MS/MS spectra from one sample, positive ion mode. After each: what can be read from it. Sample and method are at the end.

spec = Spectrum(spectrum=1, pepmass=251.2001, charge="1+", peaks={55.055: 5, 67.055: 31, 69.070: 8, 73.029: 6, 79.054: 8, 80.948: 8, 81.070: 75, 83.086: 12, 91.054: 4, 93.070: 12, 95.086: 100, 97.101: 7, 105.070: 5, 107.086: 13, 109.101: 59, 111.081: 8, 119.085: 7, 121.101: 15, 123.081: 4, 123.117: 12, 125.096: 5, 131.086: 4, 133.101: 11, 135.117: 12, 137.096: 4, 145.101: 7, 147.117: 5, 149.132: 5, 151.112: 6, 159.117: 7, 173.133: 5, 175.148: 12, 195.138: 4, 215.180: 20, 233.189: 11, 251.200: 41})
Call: Composition C16H27O2+; not identified further. Likely class: Fatty Acyls. Retention time: 4.1 min.

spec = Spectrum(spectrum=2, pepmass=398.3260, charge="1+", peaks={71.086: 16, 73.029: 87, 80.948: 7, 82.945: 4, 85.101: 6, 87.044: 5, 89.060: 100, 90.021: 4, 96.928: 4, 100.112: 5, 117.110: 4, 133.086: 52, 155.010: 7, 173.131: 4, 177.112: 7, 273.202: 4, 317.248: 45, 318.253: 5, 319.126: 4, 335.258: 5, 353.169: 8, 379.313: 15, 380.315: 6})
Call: Composition C23H44NO4+; not identified further. Retention time: 4.0 min.

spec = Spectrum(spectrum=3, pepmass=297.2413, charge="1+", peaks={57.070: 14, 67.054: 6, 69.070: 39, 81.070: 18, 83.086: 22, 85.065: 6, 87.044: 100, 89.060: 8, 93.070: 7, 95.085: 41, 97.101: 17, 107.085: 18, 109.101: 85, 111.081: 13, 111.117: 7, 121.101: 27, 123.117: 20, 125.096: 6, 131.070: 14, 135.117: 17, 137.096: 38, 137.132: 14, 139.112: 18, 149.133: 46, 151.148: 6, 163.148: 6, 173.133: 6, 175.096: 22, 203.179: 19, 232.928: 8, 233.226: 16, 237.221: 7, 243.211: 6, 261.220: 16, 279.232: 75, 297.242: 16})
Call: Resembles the [M+H-H2O]+ spectrum of FA 18:1 (m/z 265.2526); the precursor differs by +O2. That gives C18H33O3+. The scaffold is a hypothesis. Retention time: 4.3 min.

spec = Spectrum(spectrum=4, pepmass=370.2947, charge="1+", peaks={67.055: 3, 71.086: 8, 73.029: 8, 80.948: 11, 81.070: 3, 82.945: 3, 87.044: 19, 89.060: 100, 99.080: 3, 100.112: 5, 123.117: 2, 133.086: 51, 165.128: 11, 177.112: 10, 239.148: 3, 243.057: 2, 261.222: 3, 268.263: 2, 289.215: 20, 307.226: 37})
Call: Ion C21H40NO4+, likely [M+NH4]+ of C21H36O4; structure open. Retention time: 4.3 min.

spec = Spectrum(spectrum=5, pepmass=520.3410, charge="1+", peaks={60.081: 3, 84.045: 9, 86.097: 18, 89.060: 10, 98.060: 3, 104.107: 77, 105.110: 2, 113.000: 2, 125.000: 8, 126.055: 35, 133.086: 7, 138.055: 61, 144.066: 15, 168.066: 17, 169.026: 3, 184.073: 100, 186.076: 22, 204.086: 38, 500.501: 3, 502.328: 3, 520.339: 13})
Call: Level 3: LPC 18:2 | C26H50NO7P | [M+H]+. Retention time: 4.2 min.

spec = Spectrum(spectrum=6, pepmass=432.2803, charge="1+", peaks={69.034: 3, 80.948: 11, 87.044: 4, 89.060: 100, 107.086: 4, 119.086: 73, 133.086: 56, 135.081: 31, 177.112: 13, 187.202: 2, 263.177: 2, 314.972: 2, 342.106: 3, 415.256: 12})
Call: Best structure, with high confidence: Nonaethylene glycol, OCCOCCOCCOCCOCCOCCOCCOCCOCCO (C18H38O10, [M+NH4]+). Likely class: Organooxygen compounds. Retention time: 4.0 min.
Structure candidates for C18H38O10 [M+NH4]+, most likely first: Nonaethylene glycol, OCCOCCOCCOCCOCCOCCOCCOCCOCCO, p=91%; something else, p=9%

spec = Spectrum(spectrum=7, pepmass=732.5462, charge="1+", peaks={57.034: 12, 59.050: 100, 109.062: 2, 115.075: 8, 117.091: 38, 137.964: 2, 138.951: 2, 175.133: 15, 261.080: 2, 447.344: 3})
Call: Best structure, with high confidence: PPG (12), CC(O)COC(C)COC(C)COC(C)COC(C)COC(C)COC(C)COC(C)COC(C)COC(C)COC(C)COC(C)CO (C36H74O13, [M+NH4]+). Likely class: Organooxygen compounds. Retention time: 4.1 min.
Structure candidates for C36H74O13 [M+NH4]+, most likely first: PPG (12), CC(O)COC(C)COC(C)COC(C)COC(C)COC(C)COC(C)COC(C)COC(C)COC(C)COC(C)COC(C)CO, p=94%; something else, p=6%

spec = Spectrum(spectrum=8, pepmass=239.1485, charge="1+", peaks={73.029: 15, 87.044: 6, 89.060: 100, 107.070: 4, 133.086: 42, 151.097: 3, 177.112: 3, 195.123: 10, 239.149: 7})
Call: Composition C10H23O6+; not identified further. Retention time: 4.2 min.

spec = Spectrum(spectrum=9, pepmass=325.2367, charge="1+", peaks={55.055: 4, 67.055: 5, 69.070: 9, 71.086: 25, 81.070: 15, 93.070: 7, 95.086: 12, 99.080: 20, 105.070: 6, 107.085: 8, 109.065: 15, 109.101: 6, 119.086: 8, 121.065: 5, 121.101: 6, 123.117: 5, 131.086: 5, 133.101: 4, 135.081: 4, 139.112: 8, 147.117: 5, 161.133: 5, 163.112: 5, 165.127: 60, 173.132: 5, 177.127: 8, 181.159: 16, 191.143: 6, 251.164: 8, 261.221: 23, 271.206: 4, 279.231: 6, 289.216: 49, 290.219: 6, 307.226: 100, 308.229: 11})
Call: Ion C19H33O4+, likely [M+H]+ of C19H32O4; structure open. Retention time: 4.2 min.

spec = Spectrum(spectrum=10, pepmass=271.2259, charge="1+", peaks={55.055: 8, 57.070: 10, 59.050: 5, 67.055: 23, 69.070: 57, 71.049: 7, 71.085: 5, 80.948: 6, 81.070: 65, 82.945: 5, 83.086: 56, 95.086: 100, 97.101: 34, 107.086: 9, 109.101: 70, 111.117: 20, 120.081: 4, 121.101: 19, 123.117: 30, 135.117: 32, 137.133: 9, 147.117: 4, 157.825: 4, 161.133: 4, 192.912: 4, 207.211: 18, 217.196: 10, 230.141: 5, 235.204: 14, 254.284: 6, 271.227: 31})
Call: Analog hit: 8-hydroxy-8-(3-octyloxiran-2-yl)octanoic acid | CCCCCCCCC1OC1C(O)CCCCCCC(=O)O | [M+H]+ | delta -44.0262 | -C2H4O. That gives C16H30O3 ([M+H]+). The scaffold is a hypothesis. Retention time: 4.3 min.

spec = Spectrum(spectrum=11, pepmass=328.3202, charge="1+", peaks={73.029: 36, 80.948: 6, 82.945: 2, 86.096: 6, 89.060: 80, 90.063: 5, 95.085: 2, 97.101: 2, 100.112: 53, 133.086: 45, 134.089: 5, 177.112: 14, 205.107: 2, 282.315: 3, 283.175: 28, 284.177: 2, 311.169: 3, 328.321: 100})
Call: Composition C20H42NO2+; not identified further. Retention time: 4.2 min.
Structure candidates for C20H38O2 [M+NH4]+, most likely first: oleyl acetate, CCCCCCCCC=CCCCCCCCCOC(C)=O, p=10%; Vaccenyl acetate, CCCCCCC=CCCCCCCCCCCOC(C)=O, p=5%; something else, p=85%

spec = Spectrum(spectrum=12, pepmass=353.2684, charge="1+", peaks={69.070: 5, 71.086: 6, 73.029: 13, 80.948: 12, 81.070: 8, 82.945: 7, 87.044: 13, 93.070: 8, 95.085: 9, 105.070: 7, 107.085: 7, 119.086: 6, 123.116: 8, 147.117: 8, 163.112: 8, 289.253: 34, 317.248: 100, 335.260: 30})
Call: Composition C21H37O4+; not identified further. Retention time: 4.0 min.

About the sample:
Source given for the study: environmental samples
Mass spectrometer: Q Exactive
Preparation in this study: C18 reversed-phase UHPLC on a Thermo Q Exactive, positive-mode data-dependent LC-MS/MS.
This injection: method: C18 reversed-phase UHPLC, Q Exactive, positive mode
Study: EMP 500 Metabolomics
Tags: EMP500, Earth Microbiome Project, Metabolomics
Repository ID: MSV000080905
